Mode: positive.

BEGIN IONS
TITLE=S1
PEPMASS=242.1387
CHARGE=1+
242.138 53 precursor
214.144 63 C11H20NO3+ (loss of CO)
196.133 31 C11H18NO2+ (loss of CH2O2)
178.123 22 C11H16NO+ (loss of CH2O2 + H2O)
138.091 100 C8H12NO+
129.102 24
122.097 54 C8H12N+
120.081 50 C8H10N+
110.097 27 C7H12N+
84.081 17 C5H10N+
END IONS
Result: Ion C12H20NO4+, likely [M+H]+ of C12H19NO4; structure open. Confidence 0.93. Energy setting: 27.5.

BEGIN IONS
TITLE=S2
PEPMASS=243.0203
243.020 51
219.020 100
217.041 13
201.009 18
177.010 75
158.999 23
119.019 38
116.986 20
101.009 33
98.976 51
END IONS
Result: Unknown. Energy setting: 27.5.

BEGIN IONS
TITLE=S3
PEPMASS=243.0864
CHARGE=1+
225.075 16
207.065 23 C11H11O4+ (loss of 2 H2O)
193.050 26 C10H9O4+ (loss of CH6O2)
181.050 73 C9H9O4+ (loss of C2H6O2)
180.042 16 C9H8O4+•
165.055 19 C9H9O3+ (loss of C2H6O3)
155.070 83 C8H11O3+ (loss of C3H4O3)
140.047 100 C7H8O3+•
137.060 24 C8H9O2+
91.055 17 C7H7+
END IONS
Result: Ion C11H15O6+, likely [M+H]+ of C11H14O6; structure open. Confidence 0.98. Energy setting: 27.5.
Candidates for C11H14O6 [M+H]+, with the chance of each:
- 2,3-dihydroxy-1-(4-hydroxy-3,5-dimethoxyphenyl)propan-1-one, COc1cc(C(=O)C(O)CO)cc(OC)c1O (48%)
- methyl 2-hydroxy-2-(4-hydroxy-3,5-dimethoxyphenyl)acetate, COC(=O)C(O)c1cc(OC)c(O)c(OC)c1 (4%)
- none of these (48%)

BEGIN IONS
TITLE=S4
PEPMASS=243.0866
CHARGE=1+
207.065 26 C11H11O4+ (loss of 2 H2O)
193.050 27 C10H9O4+ (loss of CH6O2)
181.050 73 C9H9O4+ (loss of C2H6O2)
165.055 18 C9H9O3+ (loss of C2H6O3)
155.070 84 C8H11O3+ (loss of C3H4O3)
140.047 100 C7H8O3+•
137.060 22 C8H9O2+
123.044 20 C7H7O2+
91.055 23 C7H7+
86.097 17
END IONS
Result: C11H15O6+ fits the precursor and fragments; [M+H]+ of C11H14O6. Structure not assigned. Energy setting: 27.5.

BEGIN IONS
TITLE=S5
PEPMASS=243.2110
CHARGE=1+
243.211 100 precursor
173.132 24 C13H17+ (loss of C5H10)
159.117 23 C12H15+ (loss of C6H12)
145.101 27 C11H13+ (loss of C7H14)
133.102 18 C10H13+
131.086 31 C10H11+
105.070 21 C8H9+
91.055 17 C7H7+
81.071 24 C6H9+
67.055 18 C5H7+
END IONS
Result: The ion is C18H27+. Confidence 1.00. Energy setting: 27.5.

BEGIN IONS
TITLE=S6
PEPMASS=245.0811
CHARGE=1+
245.081 100 precursor
230.058 35 C13H10O4+•
201.091 8 C13H13O2+ (loss of CO2)
201.055 12 C12H9O3+ (loss of C2H4O)
200.083 9 C13H12O2+•
186.068 8 C12H10O2+•
185.060 5 C12H9O2+ (loss of C2H4O2)
171.081 27 C12H11O+ (loss of C2H2O3)
170.073 7 C12H10O+•
128.062 7 C10H8+•
END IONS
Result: Ion C14H13O4+, likely [M+H]+ of C14H12O4; structure open. Confidence 0.84. Energy setting: 27.5.

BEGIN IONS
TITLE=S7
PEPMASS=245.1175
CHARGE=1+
245.117 100 precursor
230.094 6 C14H14O3+•
227.107 4 C15H15O2+ (loss of H2O)
217.123 4 C14H17O2+ (loss of CO)
214.099 4 C14H14O2+•
203.107 6 C13H15O2+ (loss of C2H2O)
202.099 3 C13H14O2+•
188.083 7 C12H12O2+•
151.075 4 C9H11O2+ (loss of C6H6O)
121.065 5 C8H9O+
END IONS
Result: The ion is C15H17O3+. Confidence 0.99. Energy setting: 27.5.

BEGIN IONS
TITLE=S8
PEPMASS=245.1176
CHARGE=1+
245.117 100 precursor
230.094 12 C14H14O3+•
187.076 5 C12H11O2+ (loss of C3H6O)
151.076 14 C9H11O2+ (loss of C6H6O)
137.060 12 C8H9O2+
121.065 24 C8H9O+
107.050 5 C7H7O+
103.055 6 C8H7+
93.070 7 C7H9+
91.055 7 C7H7+
END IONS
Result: The ion is C15H17O3+. Confidence 1.00. Energy setting: 27.5.

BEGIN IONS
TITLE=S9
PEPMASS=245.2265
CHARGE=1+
245.227 100 precursor
161.133 34 C12H17+ (loss of C6H12)
133.101 38 C10H13+
121.102 29 C9H13+
95.086 34 C7H11+
93.070 36 C7H9+
91.055 37 C7H7+
81.071 34 C6H9+
79.055 35 C6H7+
67.055 33 C5H7+
END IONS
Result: The ion is C18H29+. Confidence 1.00. Energy setting: 27.5.

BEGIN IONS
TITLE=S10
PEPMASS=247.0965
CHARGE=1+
247.097 13 precursor
229.086 17 C14H13O3+ (loss of H2O)
201.055 3
187.039 4 C11H7O3+ (loss of C3H8O)
175.039 100 C10H7O3+ (loss of C4H8O)
163.039 3
159.044 3
147.044 20 C9H7O2+
119.049 5 C8H7O+
91.055 10 C7H7+
END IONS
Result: Ion C14H15O4+, likely [M+H]+ of C14H14O4; structure open. Likely class: Coumarins and derivatives. Confidence 0.99. Energy setting: 27.5.
Candidates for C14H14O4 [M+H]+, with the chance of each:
- CC1(C)Oc2ccc3ccc(=O)oc3c2CC1O (28%)
- columbianetin, CC(C)(O)C1Cc2c(ccc3ccc(=O)oc23)O1 (14%)
- CC1(CO)CCc2c(ccc3ccc(=O)oc23)O1 (11%)
- CC(CO)C1Cc2c(ccc3ccc(=O)oc23)O1 (in silico) (8%)
- CC1(C)OC1Cc1c(O)ccc2ccc(=O)oc12 (3%)
- none of these (36%)

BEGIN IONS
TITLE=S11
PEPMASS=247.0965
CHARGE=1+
247.097 12 precursor
229.086 17 C14H13O3+ (loss of H2O)
201.055 3
187.039 4 C11H7O3+ (loss of C3H8O)
175.039 100 C10H7O3+ (loss of C4H8O)
163.039 2
159.044 3
147.044 20 C9H7O2+
119.049 4 C8H7O+
91.055 9 C7H7+
END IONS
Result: Ion C14H15O4+, likely [M+H]+ of C14H14O4; structure open. Likely class: Coumarins and derivatives. Confidence 0.99. Energy setting: 27.5.
Candidates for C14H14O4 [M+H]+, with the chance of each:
- CC1(C)Oc2ccc3ccc(=O)oc3c2CC1O (28%)
- columbianetin, CC(C)(O)C1Cc2c(ccc3ccc(=O)oc23)O1 (14%)
- CC1(CO)CCc2c(ccc3ccc(=O)oc23)O1 (11%)
- CC(CO)C1Cc2c(ccc3ccc(=O)oc23)O1 (in silico) (8%)
- CC1(C)OC1Cc1c(O)ccc2ccc(=O)oc12 (3%)
- none of these (36%)

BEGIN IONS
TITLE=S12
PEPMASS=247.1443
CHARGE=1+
247.144 100 precursor
204.102 1
201.102 1
178.087 2 C10H12NO2+ (loss of C4H7N)
96.081 4 C6H10N+
86.097 4 C5H12N+
84.081 32 C5H10N+
82.066 9 C5H8N+
70.066 1
55.055 1
END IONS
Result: The ion is C14H19N2O2+. Confidence 0.99. Energy setting: 27.5.

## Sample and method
Study organism: Bletilla striata
Mass spectrometer: Q Exactive
Dataset: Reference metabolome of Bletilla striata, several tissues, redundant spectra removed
